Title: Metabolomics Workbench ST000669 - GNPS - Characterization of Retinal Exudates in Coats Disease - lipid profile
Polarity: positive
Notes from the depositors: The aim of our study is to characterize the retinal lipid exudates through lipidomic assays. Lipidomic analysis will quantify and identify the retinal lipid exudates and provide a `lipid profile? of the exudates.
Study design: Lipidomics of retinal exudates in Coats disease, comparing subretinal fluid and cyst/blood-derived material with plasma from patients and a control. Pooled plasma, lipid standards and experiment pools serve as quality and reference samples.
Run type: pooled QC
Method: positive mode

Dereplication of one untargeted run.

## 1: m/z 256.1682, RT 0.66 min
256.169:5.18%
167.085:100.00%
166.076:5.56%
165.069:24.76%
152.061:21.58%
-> Ion formula C17H22NO+; adduct and structure open. Likely class: Benzene and substituted derivatives. (p = 1.00).
Annotated peaks: 167.085 = C13H11+; 256.169 = C17H22NO+ precursor

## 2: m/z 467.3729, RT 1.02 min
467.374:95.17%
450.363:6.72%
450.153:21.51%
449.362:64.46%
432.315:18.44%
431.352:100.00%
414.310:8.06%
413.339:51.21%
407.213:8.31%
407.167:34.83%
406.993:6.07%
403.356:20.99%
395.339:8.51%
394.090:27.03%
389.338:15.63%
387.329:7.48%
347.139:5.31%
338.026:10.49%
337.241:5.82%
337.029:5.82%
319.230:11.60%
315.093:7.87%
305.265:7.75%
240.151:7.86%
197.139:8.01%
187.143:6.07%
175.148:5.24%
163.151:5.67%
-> Ion formula C28H51O5+; adduct and structure open. (p = 0.96).
Annotated peaks: 175.148 = C13H19+; 403.356 = C27H47O2+; 413.339 = C28H45O2+; 431.352 = C28H47O3+; 449.362 = C28H49O4+; 467.374 = C28H51O5+ precursor

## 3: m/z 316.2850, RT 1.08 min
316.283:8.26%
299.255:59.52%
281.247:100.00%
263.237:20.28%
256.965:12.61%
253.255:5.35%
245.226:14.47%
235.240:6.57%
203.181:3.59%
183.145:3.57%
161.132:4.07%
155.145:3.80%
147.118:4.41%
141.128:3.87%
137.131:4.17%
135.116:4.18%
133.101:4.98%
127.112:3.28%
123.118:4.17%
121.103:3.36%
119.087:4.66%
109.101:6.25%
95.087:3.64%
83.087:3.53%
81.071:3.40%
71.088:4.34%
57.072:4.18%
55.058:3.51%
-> Ion C18H38NO3+, likely [M+NH4]+ of C18H34O3; structure open. Likely class: Fatty Acyls. (p = 0.96).
Possible structures for C18H34O3 [M+NH4]+ (probability): 10-Oxooctadecanoic acid, CCCCCCCCC(=O)CCCCCCCCC(=O)O, p=19%; FA 18:1+1O, CCCCCCCCC1OC1CCCCCCCC(=O)O, p=13%; 9-Oxooctadecanoic acid, CCCCCCCCCC(=O)CCCCCCCC(=O)O, p=10%; 8-oxo-octadecanoic acid, CCCCCCCCCCC(=O)CCCCCCC(=O)O, p=3%; 12-Oxooctadecanoic acid, CCCCCCC(=O)CCCCCCCCCCC(=O)O, p=3%; not listed, p=52%
Annotated peaks: 109.101 = C8H13+; 119.087 = C9H11+; 123.118 = C9H15+; 133.101 = C10H13+; 135.116 = C10H15+; 137.131 = C10H17+; 147.118 = C11H15+; 161.132 = C12H17+; 235.240 = C17H31+; 245.226 = C18H29+; 263.237 = C18H31O+; 281.247 = C18H33O2+; 316.283 = C18H38NO3+ precursor

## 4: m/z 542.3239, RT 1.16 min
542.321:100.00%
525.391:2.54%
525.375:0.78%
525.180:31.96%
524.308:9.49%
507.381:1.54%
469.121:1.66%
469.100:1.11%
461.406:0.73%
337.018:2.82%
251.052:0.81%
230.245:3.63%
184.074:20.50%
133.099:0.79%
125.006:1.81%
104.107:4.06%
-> [M+H]+ of LPC 20:5, C28H48NO7P (rule-based lipid annotation). Double-bond position and branching are not determined.
Annotated peaks: 104.107 = C5H14NO+; 184.074 = C5H15NO4P+; 542.321 = C28H49NO7P+ precursor

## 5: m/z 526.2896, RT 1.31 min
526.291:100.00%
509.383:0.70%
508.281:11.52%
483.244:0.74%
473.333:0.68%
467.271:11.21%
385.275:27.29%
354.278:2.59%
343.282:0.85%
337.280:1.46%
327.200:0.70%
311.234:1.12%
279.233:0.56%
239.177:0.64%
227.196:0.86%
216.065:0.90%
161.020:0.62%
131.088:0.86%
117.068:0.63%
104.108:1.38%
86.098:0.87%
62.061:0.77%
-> Level 3: LPE 22:6 | C27H44NO7P | [M+H]+.
Annotated peaks: 311.234 = C15H36O4P+; 385.275 = C25H37O3+; 508.281 = C27H43NO6P+; 526.291 = C27H45NO7P+ precursor

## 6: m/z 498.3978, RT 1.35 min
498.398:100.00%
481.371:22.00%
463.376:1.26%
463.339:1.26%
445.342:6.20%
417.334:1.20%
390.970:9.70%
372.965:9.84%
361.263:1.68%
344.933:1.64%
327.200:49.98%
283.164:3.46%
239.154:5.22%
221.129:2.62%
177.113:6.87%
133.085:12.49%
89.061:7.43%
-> Ion C25H56NO8+, likely [M+NH4]+ of C25H52O8; structure open. Likely class: Organooxygen compounds. (p = 0.95).
Possible structures for C25H52O8 [M+NH4]+ (probability): CCCCCCCCCCCOCCOCCOCCOCCOCCOCCOCCO, p=30%; CCCCCCCCCC(C)OCCOCCOCCOCCOCCOCCOCCO (in silico), p=6%; not listed, p=64%
Annotated peaks: 133.085 = C6H13O3+; 177.113 = C8H17O4+; 327.200 = C14H31O8+; 481.371 = C25H53O8+; 498.398 = C25H56NO8+ precursor

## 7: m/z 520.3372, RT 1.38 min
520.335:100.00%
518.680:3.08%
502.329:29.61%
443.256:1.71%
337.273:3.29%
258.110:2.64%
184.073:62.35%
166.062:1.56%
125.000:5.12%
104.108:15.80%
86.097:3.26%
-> lysophosphatidylcholine; LPC 18:2; C26H50NO7P; [M+H]+. The chain is known only by its carbons and double bonds.
Annotated peaks: 86.097 = C5H12N+; 104.108 = C5H14NO+; 125.000 = C2H6O4P+; 184.073 = C5H15NO4P+; 258.110 = C8H21NO6P+; 337.273 = C21H37O3+; 502.329 = C26H49NO6P+; 520.335 = C26H51NO7P+ precursor

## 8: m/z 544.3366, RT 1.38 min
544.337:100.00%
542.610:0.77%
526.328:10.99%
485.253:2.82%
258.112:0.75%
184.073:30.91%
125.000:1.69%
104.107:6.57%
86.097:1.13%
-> Fragments are those of a lysophosphatidylcholine. Mass fits LPC 20:4, C28H50NO7P, as [M+H]+.
Annotated peaks: 104.107 = C5H14NO+; 125.000 = C2H6O4P+; 184.073 = C5H15NO4P+; 526.328 = C28H49NO6P+; 544.337 = C28H51NO7P+ precursor

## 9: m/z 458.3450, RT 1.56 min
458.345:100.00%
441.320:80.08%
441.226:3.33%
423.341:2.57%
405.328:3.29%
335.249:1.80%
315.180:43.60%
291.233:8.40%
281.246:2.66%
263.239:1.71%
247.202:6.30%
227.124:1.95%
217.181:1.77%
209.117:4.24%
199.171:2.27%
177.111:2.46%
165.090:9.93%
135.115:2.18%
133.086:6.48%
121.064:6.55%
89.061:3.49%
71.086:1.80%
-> Ion C25H48NO6+, likely [M+NH4]+ of C25H44O6; structure open. Likely class: Benzene and substituted derivatives. (p = 0.97).
Possible structures for C25H44O6 [M+NH4]+ (probability): CCCCCCC(C)(C)c1ccc(OCCOCCOCCOCCOCCO)cc1, p=50%; CCCCCCCCCc1ccc(OCCOCCOCCOCCOCCO)cc1, p=6%; CCC(C)CCC(CC)c1ccc(OCCOCCOCCOCCOCCO)cc1, p=4%; CCCCCC(C)(CC)c1ccc(OCCOCCOCCOCCOCCO)cc1, p=4%; not listed, p=36%
Annotated peaks: 121.064 = C8H9O+; 165.090 = C10H13O2+; 209.117 = C12H17O3+; 315.180 = C16H27O6+; 441.320 = C25H45O6+; 458.345 = C25H48NO6+ precursor

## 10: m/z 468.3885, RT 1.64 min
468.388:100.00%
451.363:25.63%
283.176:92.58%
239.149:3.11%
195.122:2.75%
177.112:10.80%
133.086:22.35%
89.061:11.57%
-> Ion C24H54NO7+, likely [M+NH4]+ of C24H50O7; structure open. Likely class: Organooxygen compounds. (p = 0.98).
Possible structures for C24H50O7 [M+NH4]+ (probability): Hexaethylene glycol monododecyl ether, CCCCCCCCCCCCOCCOCCOCCOCCOCCOCCO, p=45%; CCCCCCCCCCC(C)OCCOCCOCCOCCOCCOCCO (in silico), p=4%; CCCCCCCC(CCCC)OCCOCCOCCOCCOCCOCCO, p=3%; not listed, p=48%
Annotated peaks: 283.176 = C12H27O7+; 451.363 = C24H51O7+; 468.388 = C24H54NO7+ precursor

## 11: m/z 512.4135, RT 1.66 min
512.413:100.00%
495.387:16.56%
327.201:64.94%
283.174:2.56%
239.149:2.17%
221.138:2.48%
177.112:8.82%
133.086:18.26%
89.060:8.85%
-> Ion C26H58NO8+, likely [M+NH4]+ of C26H54O8; structure open. Likely class: Organooxygen compounds. (p = 0.97).
Possible structures for C26H54O8 [M+NH4]+ (probability): Dodecylheptaglycol, CCCCCCCCCCCCOCCOCCOCCOCCOCCOCCOCCO, p=18%; CCCCCCCCCCC(C)OCCOCCOCCOCCOCCOCCOCCO (in silico), p=7%; CCCCCCCC(CCCC)OCCOCCOCCOCCOCCOCCOCCO, p=6%; not listed, p=69%
Annotated peaks: 89.060 = C4H9O2+; 133.086 = C6H13O3+; 177.112 = C8H17O4+; 327.201 = C14H31O8+; 495.387 = C26H55O8+; 512.413 = C26H58NO8+ precursor

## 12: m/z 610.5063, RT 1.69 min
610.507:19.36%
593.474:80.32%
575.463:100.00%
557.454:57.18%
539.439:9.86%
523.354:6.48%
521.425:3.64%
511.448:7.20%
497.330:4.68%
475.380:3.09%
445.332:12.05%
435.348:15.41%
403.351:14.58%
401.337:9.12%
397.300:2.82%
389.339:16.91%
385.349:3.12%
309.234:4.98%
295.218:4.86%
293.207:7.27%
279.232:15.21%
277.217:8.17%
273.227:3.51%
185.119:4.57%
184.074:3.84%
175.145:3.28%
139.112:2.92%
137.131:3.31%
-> Ion C36H68NO6+, likely [M+NH4]+ of C36H64O6; structure open. (p = 0.95).
Annotated peaks: 277.217 = C18H29O2+; 279.232 = C18H31O2+; 389.339 = C26H45O2+; 435.348 = C27H47O4+; 511.448 = C35H59O2+; 557.454 = C36H61O4+; 575.463 = C36H63O5+; 593.474 = C36H65O6+; 610.507 = C36H68NO6+ precursor

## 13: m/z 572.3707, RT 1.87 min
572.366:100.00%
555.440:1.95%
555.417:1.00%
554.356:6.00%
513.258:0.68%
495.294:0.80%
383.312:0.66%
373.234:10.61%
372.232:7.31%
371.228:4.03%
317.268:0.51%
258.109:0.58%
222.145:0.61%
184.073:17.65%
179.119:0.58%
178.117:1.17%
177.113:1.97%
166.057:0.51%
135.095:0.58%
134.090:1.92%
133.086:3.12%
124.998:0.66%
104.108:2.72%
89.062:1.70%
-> Fragments are those of a lysophosphatidylcholine. Mass fits LPC 22:4, C30H54NO7P, as [M+H]+. Double-bond position and branching are not determined.
Annotated peaks: 104.108 = C5H14NO+; 184.073 = C5H15NO4P+; 372.232 = C19H35NO4P+; 373.234 = C16H38O7P+; 554.356 = C30H53NO6P+; 572.366 = C30H55NO7P+ precursor

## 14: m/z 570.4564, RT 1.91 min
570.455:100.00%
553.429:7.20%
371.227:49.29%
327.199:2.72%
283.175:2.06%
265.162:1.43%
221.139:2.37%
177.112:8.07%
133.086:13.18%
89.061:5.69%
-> Ion C29H64NO9+, likely [M+NH4]+ of C29H60O9; structure open. Likely class: Organooxygen compounds. (p = 0.96).
Possible structures for C29H60O9 [M+NH4]+ (probability): CCCCCCCCCCCC(C)OCCOCCOCCOCCOCCOCCOCCOCCO, p=23%; CCCCCCCCCCCCCOCCOCCOCCOCCOCCOCCOCCOCCO, p=6%; CCCCCCC(CCCCCC)OCCOCCOCCOCCOCCOCCOCCOCCO (in silico), p=3%; not listed, p=68%
Annotated peaks: 89.061 = C4H9O2+; 133.086 = C6H13O3+; 177.112 = C8H17O4+; 221.139 = C10H21O5+; 283.175 = C12H27O7+; 327.199 = C14H31O8+; 371.227 = C16H35O9+; 553.429 = C29H61O9+; 570.455 = C29H64NO9+ precursor

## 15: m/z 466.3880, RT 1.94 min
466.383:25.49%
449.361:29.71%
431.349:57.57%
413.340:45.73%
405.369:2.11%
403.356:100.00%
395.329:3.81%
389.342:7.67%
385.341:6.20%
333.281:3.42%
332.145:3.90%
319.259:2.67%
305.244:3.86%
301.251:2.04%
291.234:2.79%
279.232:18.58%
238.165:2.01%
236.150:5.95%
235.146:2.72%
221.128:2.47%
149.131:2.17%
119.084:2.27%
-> Ion formula C28H52NO4+; adduct and structure open. (p = 1.00).
Annotated peaks: 279.232 = C18H31O2+; 389.342 = C26H45O2+; 403.356 = C27H47O2+; 413.340 = C28H45O2+; 431.349 = C28H47O3+; 449.361 = C28H49O4+; 466.383 = C28H52NO4+ precursor

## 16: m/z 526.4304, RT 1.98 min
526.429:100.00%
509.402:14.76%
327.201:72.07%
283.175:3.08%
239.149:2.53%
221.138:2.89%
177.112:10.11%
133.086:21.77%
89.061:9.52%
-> Ion C27H60NO8+, likely [M+NH4]+ of C27H56O8; structure open. Likely class: Organooxygen compounds. (p = 0.92).
Annotated peaks: 283.175 = C12H27O7+; 327.201 = C14H31O8+; 509.402 = C27H57O8+; 526.429 = C27H60NO8+ precursor

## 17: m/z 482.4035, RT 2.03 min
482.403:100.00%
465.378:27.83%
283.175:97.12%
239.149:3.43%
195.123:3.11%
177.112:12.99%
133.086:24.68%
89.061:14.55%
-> Ion C25H56NO7+, likely [M+NH4]+ of C25H52O7; structure open. (p = 0.94).
Possible structures for C25H52O7 [M+NH4]+ (probability): CCCCCCCCCCCCCOCCOCCOCCOCCOCCOCCO, p=22%; CCCCCCCCCCCC(C)OCCOCCOCCOCCOCCOCCO (in silico), p=10%; not listed, p=68%
Annotated peaks: 283.175 = C12H27O7+; 465.378 = C25H53O7+; 482.403 = C25H56NO7+ precursor

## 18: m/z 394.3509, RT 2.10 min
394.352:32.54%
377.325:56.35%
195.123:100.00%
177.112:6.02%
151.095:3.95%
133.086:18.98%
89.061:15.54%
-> Ion C21H48NO5+, likely [M+NH4]+ of C21H44O5; structure open. Likely class: Organooxygen compounds. (p = 0.95).
Possible structures for C21H44O5 [M+NH4]+ (probability): 2-[2-[2-(2-tridecoxyethoxy)ethoxy]ethoxy]ethanol, CCCCCCCCCCCCCOCCOCCOCCOCCO, p=26%; 2-[2-[2-[2-(11-methyldodecoxy)ethoxy]ethoxy]ethoxy]ethanol, CC(C)CCCCCCCCCCOCCOCCOCCOCCO, p=3%; not listed, p=71%
Annotated peaks: 195.123 = C8H19O5+; 377.325 = C21H45O5+; 394.352 = C21H48NO5+ precursor

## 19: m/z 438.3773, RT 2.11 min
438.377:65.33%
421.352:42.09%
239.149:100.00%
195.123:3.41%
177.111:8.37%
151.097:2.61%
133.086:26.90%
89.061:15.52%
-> Ion C23H52NO6+, likely [M+NH4]+ of C23H48O6; structure open. Likely class: Organooxygen compounds. (p = 0.98).
Possible structures for C23H48O6 [M+NH4]+ (probability): 2-[2-[2-[2-(2-tridecoxyethoxy)ethoxy]ethoxy]ethoxy]ethanol, CCCCCCCCCCCCCOCCOCCOCCOCCOCCO, p=20%; CCCCCCCCCCCC(C)OCCOCCOCCOCCOCCO (in silico), p=8%; CC(C)CC(C)CCCC(C)CCOCCOCCOCCOCCOCCO, p=3%; not listed, p=69%
Annotated peaks: 239.149 = C10H23O6+; 421.352 = C23H49O6+; 438.377 = C23H52NO6+ precursor

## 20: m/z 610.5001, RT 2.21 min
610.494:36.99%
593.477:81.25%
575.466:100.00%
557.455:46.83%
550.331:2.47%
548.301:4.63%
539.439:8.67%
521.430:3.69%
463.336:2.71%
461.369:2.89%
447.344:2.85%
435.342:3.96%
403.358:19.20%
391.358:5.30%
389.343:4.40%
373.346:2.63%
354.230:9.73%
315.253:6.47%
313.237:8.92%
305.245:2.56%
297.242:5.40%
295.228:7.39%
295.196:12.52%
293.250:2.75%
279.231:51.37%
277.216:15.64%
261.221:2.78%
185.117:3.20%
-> Ion C36H68NO6+, likely [M+NH4]+ of C36H64O6; structure open. (p = 0.98).
Annotated peaks: 277.216 = C18H29O2+; 279.231 = C18H31O2+; 295.228 = C18H31O3+; 297.242 = C18H33O3+; 313.237 = C18H33O4+; 315.253 = C18H35O4+; 354.230 = C19H32NO5+; 389.343 = C26H45O2+; 391.358 = C26H47O2+; 403.358 = C27H47O2+; 557.455 = C36H61O4+; 575.466 = C36H63O5+; 593.477 = C36H65O6+

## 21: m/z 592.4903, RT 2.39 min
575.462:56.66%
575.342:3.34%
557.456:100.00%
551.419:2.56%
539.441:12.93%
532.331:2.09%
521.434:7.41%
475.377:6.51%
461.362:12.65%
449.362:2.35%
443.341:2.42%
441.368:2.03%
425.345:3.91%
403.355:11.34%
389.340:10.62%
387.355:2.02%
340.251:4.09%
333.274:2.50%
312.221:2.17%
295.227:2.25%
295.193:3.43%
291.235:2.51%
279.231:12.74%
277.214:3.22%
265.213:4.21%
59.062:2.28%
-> Ion C36H66NO5+, likely [M+NH4]+ of C36H62O5; structure open. (p = 0.91).
Annotated peaks: 279.231 = C18H31O2+; 389.340 = C26H45O2+; 403.355 = C27H47O2+; 461.362 = C29H49O4+; 475.377 = C30H51O4+; 521.434 = C36H57O2+; 557.456 = C36H61O4+

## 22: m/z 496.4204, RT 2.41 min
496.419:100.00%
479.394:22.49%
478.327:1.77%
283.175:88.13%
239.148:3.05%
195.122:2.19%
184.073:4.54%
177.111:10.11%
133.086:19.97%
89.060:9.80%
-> Ion C26H58NO7+, likely [M+NH4]+ of C26H54O7; structure open. Likely class: Organooxygen compounds. (p = 0.99).
Possible structures for C26H54O7 [M+NH4]+ (probability): 3,6,9,12,15,18-Hexaoxadotriacontan-1-ol, CCCCCCCCCCCCCCOCCOCCOCCOCCOCCOCCO, p=30%; CCCCCCCCCCCCC(C)OCCOCCOCCOCCOCCOCCO (in silico), p=7%; not listed, p=63%
Annotated peaks: 283.175 = C12H27O7+; 479.394 = C26H55O7+; 496.419 = C26H58NO7+ precursor
